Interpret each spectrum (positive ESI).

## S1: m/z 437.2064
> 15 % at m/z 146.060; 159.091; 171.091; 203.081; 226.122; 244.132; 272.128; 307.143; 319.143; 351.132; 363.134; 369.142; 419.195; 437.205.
Ion C25H29N2O5+, likely [M+H]+ of C25H28N2O5; structure open. (p = 0.94). Elutes at 4.5 min.
Structure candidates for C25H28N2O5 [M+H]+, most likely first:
9-deoxy-seco-PF1233 B carboxylic acid, C=CC(C)(C)C1(CC(NC(=O)C(O)Cc2ccccc2)C(=O)O)C(=O)Nc2ccccc21 19%
none of these 81%
Peak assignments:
m/z 146.060 C9H8NO+
m/z 159.091 C10H11N2+
m/z 171.091 C11H11N2+
m/z 203.081 C11H11N2O2+
m/z 226.122 C15H16NO+
m/z 244.132 C15H18NO2+
m/z 272.128 C16H18NO3+
m/z 307.143 C19H19N2O2+
m/z 319.143 C20H19N2O2+
m/z 351.132 C20H19N2O4+ (C5H10O lost)
m/z 363.134 C21H19N2O4+ (C4H10O lost)
m/z 369.142 C20H21N2O5+ (C5H8 lost)
m/z 419.195 C25H27N2O4+ (H2O lost)
m/z 437.205 C25H29N2O5+ precursor

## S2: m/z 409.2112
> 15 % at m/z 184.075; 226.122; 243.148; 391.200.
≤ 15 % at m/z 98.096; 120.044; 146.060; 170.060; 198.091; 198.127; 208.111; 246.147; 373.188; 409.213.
Ion C24H29N2O4+, likely [M+H]+ of C24H28N2O4; structure open. (p = 0.97). Elutes at 3.6 min.
Peak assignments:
m/z 98.096 C6H12N+
m/z 120.044 C7H6NO+
m/z 146.060 C9H8NO+
m/z 170.060 C11H8NO+
m/z 184.075 C12H10NO+
m/z 198.091 C13H12NO+
m/z 198.127 C14H16N+
m/z 208.111 C15H14N+
m/z 226.122 C15H16NO+
m/z 243.148 C15H19N2O+
m/z 246.147 C15H20NO2+
m/z 373.188 C24H25N2O2+ (2 H2O lost)
m/z 391.200 C24H27N2O3+ (H2O lost)
m/z 409.213 C24H29N2O4+ precursor

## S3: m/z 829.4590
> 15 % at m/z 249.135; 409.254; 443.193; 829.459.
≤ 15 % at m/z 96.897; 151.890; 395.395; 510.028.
Unassigned. Elutes at 5.9 min.

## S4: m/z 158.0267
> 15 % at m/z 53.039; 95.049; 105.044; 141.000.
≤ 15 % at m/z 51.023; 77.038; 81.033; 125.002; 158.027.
Putatively Benzenesulfonamide (C6H7NO2S, [M+H]+): c1ccc(S(=N)(=O)O)cc1. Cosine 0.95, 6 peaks. Elutes at 0.0 min.
Peak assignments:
m/z 53.039 C4H5+
m/z 77.038 C6H5+ phenyl
m/z 81.033 C5H5O+ (CH3NOS lost)
m/z 95.049 C6H7O+ (HNOS lost)
m/z 141.000 C6H5O2S+ (NH3 lost)
m/z 158.027 C6H8NO2S+ precursor

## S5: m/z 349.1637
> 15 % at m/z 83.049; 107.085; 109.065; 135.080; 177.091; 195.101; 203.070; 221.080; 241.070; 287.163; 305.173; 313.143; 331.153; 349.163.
Ion C19H25O6+, likely [M+H]+ of C19H24O6; structure open. (p = 0.95). Elutes at 4.3 min.
Structure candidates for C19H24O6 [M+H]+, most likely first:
Abybetaomicin H, CC1CC(C)C(=O)C2=C3OC4C(C)CC3(OC2=O)C(CCC1=O)C4O 7%
COc1cc(O)c2c(c1)CCCC(O)CC(=O)C=CCC(C)OC2=O 5%
Eremantholide A, CC1=CC2OC(=O)C3(C)C2C(CC2(C)OC1=CC2=O)OC3(O)C(C)C 4%
Abyssomicin I, CC1CCC(=O)C2=C3OC4(C)C(C)CC3(OC2=O)C(C=CC1O)C4O 3%
none of these 81%
Peak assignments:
m/z 83.049 C5H7O+
m/z 107.085 C8H11+
m/z 109.065 C7H9O+
m/z 135.080 C9H11O+
m/z 177.091 C11H13O2+
m/z 195.101 C11H15O3+
m/z 203.070 C12H11O3+
m/z 221.080 C12H13O4+
m/z 241.070 C11H13O6+
m/z 287.163 C18H23O3+ (CH2O3 lost)
m/z 305.173 C18H25O4+ (CO2 lost)
m/z 313.143 C19H21O4+ (2 H2O lost)
m/z 331.153 C19H23O5+ (H2O lost)
m/z 349.163 C19H25O6+ precursor

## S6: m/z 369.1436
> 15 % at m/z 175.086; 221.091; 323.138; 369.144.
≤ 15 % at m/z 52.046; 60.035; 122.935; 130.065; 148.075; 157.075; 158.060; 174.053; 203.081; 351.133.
Ion C20H21N2O5+, likely [M+H]+ of C20H20N2O5; structure open. Likely class: Carboxylic acids and derivatives. (p = 0.95). Elutes at 3.2 min.
Peak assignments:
m/z 157.075 C10H9N2+
m/z 158.060 C10H8NO+
m/z 175.086 C10H11N2O+
m/z 221.091 C11H13N2O3+
m/z 323.138 C19H19N2O3+ (CH2O2 lost)
m/z 351.133 C20H19N2O4+ (H2O lost)
m/z 369.144 C20H21N2O5+ precursor

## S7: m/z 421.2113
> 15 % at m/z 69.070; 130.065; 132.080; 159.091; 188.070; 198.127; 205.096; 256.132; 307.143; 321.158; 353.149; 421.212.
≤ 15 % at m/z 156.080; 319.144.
Ion C25H29N2O4+, likely [M+H]+ of C25H28N2O4; structure open. Likely class: Carboxylic acids and derivatives. (p = 1.00). Elutes at 5.0 min.
Structure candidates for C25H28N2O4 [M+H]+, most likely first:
4,9-dideoxy-seco-PF1233 B carboxylic acid, C=CC(C)(C)c1[nH]c2ccccc2c1CC(NC(=O)C(O)Cc1ccccc1)C(=O)O 20%
none of these 80%
Peak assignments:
m/z 69.070 C5H9+
m/z 130.065 C9H8N+
m/z 132.080 C9H10N+
m/z 156.080 C11H10N+
m/z 159.091 C10H11N2+
m/z 188.070 C11H10NO2+
m/z 198.127 C14H16N+
m/z 205.096 C11H13N2O2+
m/z 256.132 C16H18NO2+
m/z 307.143 C19H19N2O2+
m/z 319.144 C20H19N2O2+
m/z 321.158 C20H21N2O2+
m/z 353.149 C20H21N2O4+ (C5H8 lost)
m/z 421.212 C25H29N2O4+ precursor

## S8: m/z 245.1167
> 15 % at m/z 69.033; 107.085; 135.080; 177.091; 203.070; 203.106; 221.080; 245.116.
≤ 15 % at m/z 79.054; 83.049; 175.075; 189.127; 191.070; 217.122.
Ion formula C15H17O3+; adduct and structure open. (p = 1.00). Elutes at 5.4 min.
Structure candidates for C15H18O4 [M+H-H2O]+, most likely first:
Cyclogregatin, CCC=CC=CC1(C)OC2=C(C(=O)CC(C)O2)C1=O 10%
none of these 90%
Peak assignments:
m/z 69.033 C4H5O+
m/z 79.054 C6H7+
m/z 107.085 C8H11+
m/z 135.080 C9H11O+
m/z 175.075 C11H11O2+ (C4H6O lost)
m/z 177.091 C11H13O2+ (C4H4O lost)
m/z 203.070 C12H11O3+ (C3H6 lost)
m/z 203.106 C13H15O2+ (C2H2O lost)
m/z 217.122 C14H17O2+ (CO lost)
m/z 245.116 C15H17O3+ precursor

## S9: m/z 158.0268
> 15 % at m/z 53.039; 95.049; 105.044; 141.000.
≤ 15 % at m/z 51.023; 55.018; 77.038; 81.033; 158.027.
Benzenesulfonamide, C6H7NO2S, [M+H]+, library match (level 2). SMILES O=S(=N)(O)c1ccccc1. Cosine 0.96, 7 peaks. Elutes at 0.7 min.
Peak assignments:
m/z 53.039 C4H5+
m/z 55.018 C3H3O+
m/z 77.038 C6H5+ phenyl
m/z 81.033 C5H5O+ (CH3NOS lost)
m/z 95.049 C6H7O+ (HNOS lost)
m/z 141.000 C6H5O2S+ (NH3 lost)
m/z 158.027 C6H8NO2S+ precursor

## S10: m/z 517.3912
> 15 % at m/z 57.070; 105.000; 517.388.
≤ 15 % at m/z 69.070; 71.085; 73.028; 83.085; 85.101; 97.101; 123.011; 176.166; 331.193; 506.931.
Ion C29H57O5S+, likely [M+H]+ of C29H56O5S; structure open. Likely class: Carboxylic acids and derivatives. (p = 0.95). Elutes at 9.3 min.
Peak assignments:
m/z 57.070 C4H9+
m/z 69.070 C5H9+
m/z 71.085 C5H11+
m/z 73.028 C3H5O2+
m/z 83.085 C6H11+
m/z 85.101 C6H13+
m/z 97.101 C7H13+
m/z 105.000 C3H5O2S+
m/z 123.011 C3H7O3S+
m/z 331.193 C17H31O4S+
m/z 517.388 C29H57O5S+ precursor

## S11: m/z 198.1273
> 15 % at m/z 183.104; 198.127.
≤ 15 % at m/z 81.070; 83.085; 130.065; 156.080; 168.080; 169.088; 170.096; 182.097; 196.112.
Ion C14H16N+, likely [M+H]+ of C14H15N; structure open. (p = 0.92). Elutes at 6.3 min.
Peak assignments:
m/z 81.070 C6H9+
m/z 130.065 C9H8N+ (C5H8 lost)
m/z 156.080 C11H10N+ (C3H6 lost)
m/z 168.080 C12H10N+ (C2H6 lost)
m/z 170.096 C12H12N+ (C2H4 lost)
m/z 182.097 C13H12N+ (CH4 lost)
m/z 198.127 C14H16N+ precursor

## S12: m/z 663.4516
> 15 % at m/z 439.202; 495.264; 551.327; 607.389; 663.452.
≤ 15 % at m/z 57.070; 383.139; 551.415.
[M+H]+ of Tris(2,4-di-tert-butylphenyl)phosphate (C42H63O4P); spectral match. CC(C)(C)c1ccc(OP(=O)(Oc2ccc(C(C)(C)C)cc2C(C)(C)C)Oc2ccc(C(C)(C)C)cc2C(C)(C)C)c(C(C)(C)C)c1. Belongs to Organic acids and derivatives / Organic phosphoric acids and derivatives. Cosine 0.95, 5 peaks. Elutes at 8.9 min.
Peak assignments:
m/z 383.139 C22H24O4P+
m/z 439.202 C26H32O4P+
m/z 495.264 C30H40O4P+
m/z 551.327 C34H48O4P+
m/z 607.389 C38H56O4P+ (C4H8 lost)
m/z 663.452 C42H64O4P+ precursor

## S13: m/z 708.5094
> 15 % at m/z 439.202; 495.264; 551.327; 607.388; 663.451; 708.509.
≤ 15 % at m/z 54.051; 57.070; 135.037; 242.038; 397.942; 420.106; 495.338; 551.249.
Unknown. Elutes at 8.7 min.

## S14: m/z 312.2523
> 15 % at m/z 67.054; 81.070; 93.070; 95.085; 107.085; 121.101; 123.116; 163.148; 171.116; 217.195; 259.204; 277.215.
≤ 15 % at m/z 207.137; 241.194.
Formula C18H30O3 ([M+NH4]+), rings plus double bonds: 4. No structure assigned. Elutes at 5.7 min.
Peak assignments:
m/z 67.054 C5H7+
m/z 81.070 C6H9+
m/z 93.070 C7H9+
m/z 95.085 C7H11+
m/z 107.085 C8H11+
m/z 121.101 C9H13+
m/z 123.116 C9H15+
m/z 163.148 C12H19+
m/z 171.116 C13H15+
m/z 217.195 C16H25+ (C2H9NO3 lost)
m/z 241.194 C18H25+ (H9NO3 lost)
m/z 259.204 C18H27O+ (2 H2O + NH3 lost)
m/z 277.215 C18H29O2+ (H2O + NH3 lost)

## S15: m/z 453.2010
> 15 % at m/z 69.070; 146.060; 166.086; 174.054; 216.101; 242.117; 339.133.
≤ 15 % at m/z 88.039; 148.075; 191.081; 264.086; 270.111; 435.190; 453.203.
Ion C25H29N2O6+, likely [M+H]+ of C25H28N2O6; structure open. Likely class: Carboxylic acids and derivatives. (p = 0.95). Elutes at 4.5 min.
Peak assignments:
m/z 69.070 C5H9+
m/z 146.060 C9H8NO+
m/z 148.075 C9H10NO+
m/z 166.086 C9H12NO2+
m/z 174.054 C10H8NO2+
m/z 191.081 C10H11N2O2+
m/z 216.101 C13H14NO2+
m/z 242.117 C15H16NO2+
m/z 264.086 C13H14NO5+
m/z 270.111 C16H16NO3+
m/z 339.133 C19H19N2O4+
m/z 435.190 C25H27N2O5+ (H2O lost)
m/z 453.203 C25H29N2O6+ precursor

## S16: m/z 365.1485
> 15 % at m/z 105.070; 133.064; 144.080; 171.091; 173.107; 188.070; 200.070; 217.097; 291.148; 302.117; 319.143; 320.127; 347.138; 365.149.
Ion C21H21N2O4+, likely [M+H]+ of C21H20N2O4; structure open. (p = 0.97). Elutes at 4.6 min.
Peak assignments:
m/z 105.070 C8H9+
m/z 133.064 C9H9O+
m/z 144.080 C10H10N+
m/z 171.091 C11H11N2+
m/z 173.107 C11H13N2+
m/z 188.070 C11H10NO2+
m/z 200.070 C12H10NO2+
m/z 217.097 C12H13N2O2+
m/z 291.148 C19H19N2O+ (C2H2O3 lost)
m/z 302.117 C20H16NO2+ (CH5NO2 lost)
m/z 319.143 C20H19N2O2+ (CH2O2 lost)
m/z 320.127 C20H18NO3+ (CH3NO lost)
m/z 347.138 C21H19N2O3+ (H2O lost)
m/z 365.149 C21H21N2O4+ precursor

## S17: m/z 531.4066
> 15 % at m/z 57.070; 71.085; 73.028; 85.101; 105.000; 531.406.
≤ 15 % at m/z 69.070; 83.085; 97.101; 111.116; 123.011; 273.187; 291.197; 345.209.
C30H58O5S, [M+H]+: CCCCCCCCCCCCOC(=O)CCSCCC(=O)OCCCCCCC(O)CCCCC or an isomer (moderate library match). Chain isomers are possible. (Organic acids and derivatives / Carboxylic acids and derivatives). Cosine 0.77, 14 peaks. Elutes at 9.6 min.
Peak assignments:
m/z 71.085 C5H11+
m/z 73.028 C3H5O2+
m/z 83.085 C6H11+
m/z 85.101 C6H13+
m/z 97.101 C7H13+
m/z 105.000 C3H5O2S+
m/z 111.116 C8H15+
m/z 123.011 C3H7O3S+
m/z 273.187 C15H29O2S+
m/z 291.197 C15H31O3S+
m/z 345.209 C18H33O4S+
m/z 531.406 C30H59O5S+ precursor

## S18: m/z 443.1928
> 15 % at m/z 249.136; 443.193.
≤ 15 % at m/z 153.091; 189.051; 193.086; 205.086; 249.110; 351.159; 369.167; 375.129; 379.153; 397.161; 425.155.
Ion C25H28N2NaO4+, likely [M+Na]+ of C25H28N2O4; structure open. Likely class: Carboxylic acids and derivatives. This ion alone may not settle the call. (p = 0.93). Elutes at 4.7 min.
Peak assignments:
m/z 189.051 C9H10NaO3+
m/z 205.086 C12H13O3+
m/z 249.136 C15H18N2Na+
m/z 351.159 C22H23O4+ (C3H5N2Na lost)
m/z 443.193 C25H28N2NaO4+ precursor

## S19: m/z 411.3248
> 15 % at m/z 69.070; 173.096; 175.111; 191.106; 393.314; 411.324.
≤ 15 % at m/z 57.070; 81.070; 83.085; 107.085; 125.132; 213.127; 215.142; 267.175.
Ion C28H43O2+, likely [M+H]+ of C28H42O2; structure open. Likely class: Steroids and steroid derivatives. (p = 0.88). Elutes at 8.3 min.
Structure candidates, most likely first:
CC(C)C(C)C=CC(C)C1CCC2C3=C(CCC21C)C1(C)CCC(O)CC1=CC3=O as [M+H]+ 44%
Ergosterol peroxide, CC(C)C(C)C=CC(C)C1CCC2C1(C)CCC1C23C=CC2(CC(O)CCC12C)OO3 as [M+H-H2O]+ 4%
none of these 52%
Peak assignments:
m/z 69.070 C5H9+
m/z 83.085 C6H11+
m/z 173.096 C12H13O+
m/z 175.111 C12H15O+
m/z 191.106 C12H15O2+
m/z 213.127 C15H17O+
m/z 215.142 C15H19O+
m/z 393.314 C28H41O+ (H2O lost)
m/z 411.324 C28H43O2+ precursor

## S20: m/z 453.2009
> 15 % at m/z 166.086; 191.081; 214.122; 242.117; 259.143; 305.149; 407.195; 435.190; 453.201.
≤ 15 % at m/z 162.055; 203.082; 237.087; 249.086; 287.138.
Ion C25H29N2O6+, likely [M+H]+ of C25H28N2O6; structure open. Likely class: Carboxylic acids and derivatives. (p = 0.96). Elutes at 3.7 min.
Structure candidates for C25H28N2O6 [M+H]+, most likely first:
Seco-PF1233 B carboxylic acid, C=CC(C)(C)C1(CC(NC(=O)C(O)Cc2ccccc2)C(=O)O)C(=O)Nc2c(O)cccc21 33%
none of these 67%
Peak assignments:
m/z 162.055 C9H8NO2+
m/z 166.086 C9H12NO2+
m/z 191.081 C10H11N2O2+
m/z 203.082 C11H11N2O2+
m/z 214.122 C14H16NO+
m/z 237.087 C11H13N2O4+
m/z 242.117 C15H16NO2+
m/z 249.086 C12H13N2O4+
m/z 259.143 C15H19N2O2+
m/z 287.138 C16H19N2O3+
m/z 305.149 C16H21N2O4+
m/z 407.195 C24H27N2O4+ (CH2O2 lost)
m/z 435.190 C25H27N2O5+ (H2O lost)
m/z 453.201 C25H29N2O6+ precursor

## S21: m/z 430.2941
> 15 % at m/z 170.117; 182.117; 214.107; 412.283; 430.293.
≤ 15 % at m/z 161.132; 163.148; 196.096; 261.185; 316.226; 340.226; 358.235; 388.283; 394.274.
Level 2: C26H39NO4 | [M+H]+ | CCC(C)c1c(O)c(C(=O)C2C3C(C)CC(C)CC3C=CC2C2(C)OC2C)c(O)n1C. Elutes at 7.9 min.
Peak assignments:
m/z 161.132 C12H17+
m/z 163.148 C12H19+
m/z 170.117 C9H16NO2+
m/z 182.117 C10H16NO2+
m/z 196.096 C10H14NO3+
m/z 214.107 C10H16NO4+
m/z 261.185 C17H25O2+
m/z 316.226 C20H30NO2+
m/z 340.226 C22H30NO2+ (C4H10O2 lost)
m/z 358.235 C22H32NO3+ (C4H8O lost)
m/z 388.283 C24H38NO3+ (C2H2O lost)
m/z 394.274 C26H36NO2+ (2 H2O lost)
m/z 412.283 C26H38NO3+ (H2O lost)
m/z 430.293 C26H40NO4+ precursor

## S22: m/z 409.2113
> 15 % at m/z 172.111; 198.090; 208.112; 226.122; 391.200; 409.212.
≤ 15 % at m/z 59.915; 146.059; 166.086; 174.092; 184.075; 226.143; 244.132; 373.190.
Ion C24H29N2O4+, likely [M+H]+ of C24H28N2O4; structure open. (p = 0.95). Elutes at 3.1 min.
Peak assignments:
m/z 146.059 C9H8NO+
m/z 166.086 C9H12NO2+
m/z 172.111 C12H14N+
m/z 174.092 C11H12NO+
m/z 184.075 C12H10NO+
m/z 198.090 C13H12NO+
m/z 208.112 C15H14N+
m/z 226.122 C15H16NO+
m/z 226.143 C12H20NO3+
m/z 373.190 C24H25N2O2+ (2 H2O lost)
m/z 391.200 C24H27N2O3+ (H2O lost)
m/z 409.212 C24H29N2O4+ precursor

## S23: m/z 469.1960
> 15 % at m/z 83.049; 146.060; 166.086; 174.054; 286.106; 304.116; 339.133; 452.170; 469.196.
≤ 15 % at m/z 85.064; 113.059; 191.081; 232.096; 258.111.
Ion C25H29N2O7+, likely [M+H]+ of C25H28N2O7; structure open. (p = 0.92). Elutes at 4.0 min.
Peak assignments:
m/z 83.049 C5H7O+
m/z 85.064 C5H9O+
m/z 113.059 C6H9O2+
m/z 146.060 C9H8NO+
m/z 166.086 C9H12NO2+
m/z 174.054 C10H8NO2+
m/z 191.081 C10H11N2O2+
m/z 232.096 C13H14NO3+
m/z 258.111 C15H16NO3+
m/z 286.106 C16H16NO4+
m/z 304.116 C16H18NO5+
m/z 339.133 C19H19N2O4+
m/z 452.170 C25H26NO7+ (NH3 lost)
m/z 469.196 C25H29N2O7+ precursor

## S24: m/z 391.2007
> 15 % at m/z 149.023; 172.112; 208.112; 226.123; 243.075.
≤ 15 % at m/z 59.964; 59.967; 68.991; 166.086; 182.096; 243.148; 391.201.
Ion formula C24H27N2O3+; adduct and structure open. This ion alone may not settle the call. (p = 0.95). Elutes at 3.1 min.
Peak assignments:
m/z 149.023 C8H5O3+
m/z 166.086 C9H12NO2+
m/z 172.112 C12H14N+
m/z 182.096 C13H12N+
m/z 208.112 C15H14N+
m/z 226.123 C15H16NO+
m/z 243.075 C13H11N2O3+
m/z 243.148 C15H19N2O+
m/z 391.201 C24H27N2O3+ precursor

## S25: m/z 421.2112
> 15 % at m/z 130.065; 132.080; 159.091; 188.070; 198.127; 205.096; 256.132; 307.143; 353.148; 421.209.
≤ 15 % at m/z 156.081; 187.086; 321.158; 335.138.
Ion C25H29N2O4+, likely [M+H]+ of C25H28N2O4; structure open. Likely class: Carboxylic acids and derivatives. (p = 0.93). Elutes at 4.6 min.
Peak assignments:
m/z 130.065 C9H8N+
m/z 132.080 C9H10N+
m/z 156.081 C11H10N+
m/z 159.091 C10H11N2+
m/z 187.086 C11H11N2O+
m/z 188.070 C11H10NO2+
m/z 198.127 C14H16N+
m/z 205.096 C11H13N2O2+
m/z 256.132 C16H18NO2+
m/z 307.143 C19H19N2O2+
m/z 321.158 C20H21N2O2+
m/z 335.138 C20H19N2O3+ (C5H10O lost)
m/z 353.148 C20H21N2O4+ (C5H8 lost)
m/z 421.209 C25H29N2O4+ precursor

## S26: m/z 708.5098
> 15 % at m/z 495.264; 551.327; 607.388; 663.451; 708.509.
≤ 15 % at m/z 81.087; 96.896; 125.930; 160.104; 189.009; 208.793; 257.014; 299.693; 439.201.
Unknown. Elutes at 8.6 min.

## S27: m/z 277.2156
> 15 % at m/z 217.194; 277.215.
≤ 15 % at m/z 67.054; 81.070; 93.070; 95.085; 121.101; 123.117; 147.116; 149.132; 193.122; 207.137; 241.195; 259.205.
Ion formula C18H29O2+; adduct and structure open. (p = 1.00). Elutes at 5.6 min.
Peak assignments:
m/z 67.054 C5H7+
m/z 81.070 C6H9+
m/z 93.070 C7H9+
m/z 95.085 C7H11+
m/z 121.101 C9H13+
m/z 123.117 C9H15+
m/z 147.116 C11H15+
m/z 149.132 C11H17+
m/z 193.122 C12H17O2+ (C6H12 lost)
m/z 207.137 C13H19O2+ (C5H10 lost)
m/z 217.194 C16H25+ (C2H4O2 lost)
m/z 241.195 C18H25+ (2 H2O lost)
m/z 259.205 C18H27O+ (H2O lost)
m/z 277.215 C18H29O2+ precursor

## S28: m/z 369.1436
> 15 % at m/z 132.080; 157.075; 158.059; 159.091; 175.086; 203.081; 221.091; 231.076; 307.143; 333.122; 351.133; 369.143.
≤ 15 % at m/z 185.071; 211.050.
Ion formula C20H21N2O5+; adduct and structure open. (p = 1.00). Elutes at 3.7 min.
Peak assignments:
m/z 132.080 C9H10N+
m/z 157.075 C10H9N2+
m/z 158.059 C10H8NO+
m/z 159.091 C10H11N2+
m/z 175.086 C10H11N2O+
m/z 185.071 C11H9N2O+
m/z 203.081 C11H11N2O2+
m/z 211.050 C12H7N2O2+
m/z 221.091 C11H13N2O3+
m/z 231.076 C12H11N2O3+
m/z 307.143 C19H19N2O2+ (CH2O3 lost)
m/z 333.122 C20H17N2O3+ (2 H2O lost)
m/z 351.133 C20H19N2O4+ (H2O lost)
m/z 369.143 C20H21N2O5+ precursor

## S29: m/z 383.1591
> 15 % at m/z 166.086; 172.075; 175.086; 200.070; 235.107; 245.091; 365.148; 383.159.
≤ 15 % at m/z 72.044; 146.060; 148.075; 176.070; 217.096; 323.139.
Ion C21H23N2O5+, likely [M+H]+ of C21H22N2O5; structure open. (p = 0.90). Elutes at 2.9 min.
Structure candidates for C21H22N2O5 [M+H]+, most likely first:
COc1cc(NC(=O)Cn2c(C)cc3ccccc3c2=O)cc(OC)c1OC 38%
none of these 62%
Peak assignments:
m/z 72.044 C3H6NO+
m/z 146.060 C9H8NO+
m/z 148.075 C9H10NO+
m/z 166.086 C9H12NO2+
m/z 172.075 C11H10NO+
m/z 175.086 C10H11N2O+
m/z 176.070 C10H10NO2+
m/z 200.070 C12H10NO2+
m/z 217.096 C12H13N2O2+
m/z 235.107 C12H15N2O3+
m/z 245.091 C13H13N2O3+
m/z 323.139 C19H19N2O3+ (C2H4O2 lost)
m/z 365.148 C21H21N2O4+ (H2O lost)
m/z 383.159 C21H23N2O5+ precursor

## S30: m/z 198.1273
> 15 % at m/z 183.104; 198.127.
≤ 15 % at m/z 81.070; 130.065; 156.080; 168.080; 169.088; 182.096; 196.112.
Ion C14H16N+, likely [M+H]+ of C14H15N; structure open. (p = 0.92). Elutes at 5.4 min.
Peak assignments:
m/z 81.070 C6H9+
m/z 156.080 C11H10N+ (C3H6 lost)
m/z 168.080 C12H10N+ (C2H6 lost)
m/z 182.096 C13H12N+ (CH4 lost)
m/z 198.127 C14H16N+ precursor

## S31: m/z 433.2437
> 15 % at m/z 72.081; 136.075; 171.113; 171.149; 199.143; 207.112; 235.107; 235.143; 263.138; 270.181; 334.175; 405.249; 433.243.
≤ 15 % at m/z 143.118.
Ion C22H33N4O5+, likely [M+H]+ of C22H32N4O5; structure open. Likely class: Carboxylic acids and derivatives. (p = 0.96). Elutes at 3.6 min.
Structure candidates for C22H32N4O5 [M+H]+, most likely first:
CC1NC(=O)C(Cc2ccc(O)cc2)NC(=O)C(C(C)C)NC(=O)C(C(C)C)NC1=O (in silico) 9%
CC1NC(=O)C(C(C)C)NC(=O)C(C(C)C)NC(=O)C(Cc2ccc(O)cc2)NC1=O (in silico) 8%
none of these 83%
Peak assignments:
m/z 72.081 C4H10N+
m/z 136.075 C8H10NO+
m/z 143.118 C7H15N2O+
m/z 171.113 C8H15N2O2+
m/z 171.149 C9H19N2O+
m/z 199.143 C10H19N2O2+
m/z 207.112 C11H15N2O2+
m/z 235.107 C12H15N2O3+
m/z 235.143 C13H19N2O2+
m/z 263.138 C14H19N2O3+
m/z 270.181 C13H24N3O3+
m/z 334.175 C17H24N3O4+ (C5H9NO lost)
m/z 405.249 C21H33N4O4+ (CO lost)
m/z 433.243 C22H33N4O5+ precursor

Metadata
Sample origin: Aspergillus sp.
MS platform: LTQ Orbitrap XL
Strain: MEXU 27854
Genome: JAGMTT000000000
Study: Acapulco Bay Aspergillus sp ACA9 for publication
